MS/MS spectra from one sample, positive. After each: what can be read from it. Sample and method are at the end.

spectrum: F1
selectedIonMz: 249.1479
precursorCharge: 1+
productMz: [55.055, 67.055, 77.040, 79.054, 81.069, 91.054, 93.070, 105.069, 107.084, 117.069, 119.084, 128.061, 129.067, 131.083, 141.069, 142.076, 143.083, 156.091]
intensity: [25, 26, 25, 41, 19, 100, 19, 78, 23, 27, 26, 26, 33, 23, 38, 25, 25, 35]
annotation: ["C4H7+", "C5H7+", "C6H5+", "C6H7+", "C6H9+", "C7H7+", "C7H9+", "C8H9+", "C8H11+", "C9H9+", "C9H11+", null, null, null, null, null, "C11H11+", null]
Assignment: Likely formula C15H20O3 ([M+H]+, ion C15H21O3+). Confidence 0.95. It comes off at 12.5 min.

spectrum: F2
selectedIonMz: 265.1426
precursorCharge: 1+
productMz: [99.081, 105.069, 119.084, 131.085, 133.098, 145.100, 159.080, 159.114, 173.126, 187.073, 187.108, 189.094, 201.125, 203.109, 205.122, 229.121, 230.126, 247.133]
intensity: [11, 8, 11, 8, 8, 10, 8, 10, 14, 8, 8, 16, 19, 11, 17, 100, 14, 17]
annotation: ["C6H11O+", "C8H9+", "C9H11+", null, null, null, "C11H11O+", null, null, "C12H11O2+ (C3H10O2 lost)", null, null, "C14H17O+ (CH2O2 + H2O lost)", null, "C13H17O2+ (C2H4O2 lost)", "C15H17O2+ (2 H2O lost)", null, "C15H19O3+ (H2O lost)"]
Assignment: Likely formula C15H20O4 ([M+H]+, ion C15H21O4+). Likely class: Prenol lipids. Confidence 0.82. It comes off at 12.5 min.
Candidates for C15H20O4 [M+H]+, with the chance of each: 14-Hydroxy-Parthenolide, C=C1C(=O)OC2C1CCC(CO)=CCCC1(C)OC21: 0.47; Coronopilin, C=C1C(=O)OC2C1CCC(C)C1(O)CCC(=O)C21C: 0.12; C=C1C(=O)OC2C1CCC1(C)OC13CCC(C)(O)C23: 0.05; other: 0.36

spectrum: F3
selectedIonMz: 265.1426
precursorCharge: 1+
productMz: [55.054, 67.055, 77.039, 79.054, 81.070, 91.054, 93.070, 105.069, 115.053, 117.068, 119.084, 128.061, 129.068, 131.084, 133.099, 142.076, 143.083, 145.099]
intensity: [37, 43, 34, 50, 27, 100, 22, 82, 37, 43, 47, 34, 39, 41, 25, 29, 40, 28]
annotation: ["C4H7+", "C5H7+", "C6H5+", "C6H7+", "C6H9+", "C7H7+", "C7H9+", "C8H9+", "C9H7+", "C9H9+", "C9H11+", null, null, null, null, null, "C11H11+", null]
Assignment: Likely formula C15H20O4 ([M+H]+, ion C15H21O4+). Likely class: Prenol lipids. Confidence 0.97. It comes off at 12.5 min.
Candidates for C15H20O4 [M+H]+, with the chance of each: C=C1C(=O)OCC1CC=C(C)CC1CC(C)C(=O)O1: 0.28; other: 0.72

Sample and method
Source: Sarcandra hainanensis
Mass spectrometer: 6520B Q-TOF LC/MS
Preparation in this study: Plant extract analysed by UPLC-MS/MS on an Agilent 6520B Q-TOF in positive mode, with separate acquisitions for precursor ranges 200-400, 400-600 and 600-1000.
Study design: UPLC-MS/MS profiling of a Sarcandra hainanensis plant extract to discover lindenane sesquiterpenoids. Runs differ only by the precursor m/z range acquired; there is no comparison between experimental groups.
Run details: material: plant extract
Project: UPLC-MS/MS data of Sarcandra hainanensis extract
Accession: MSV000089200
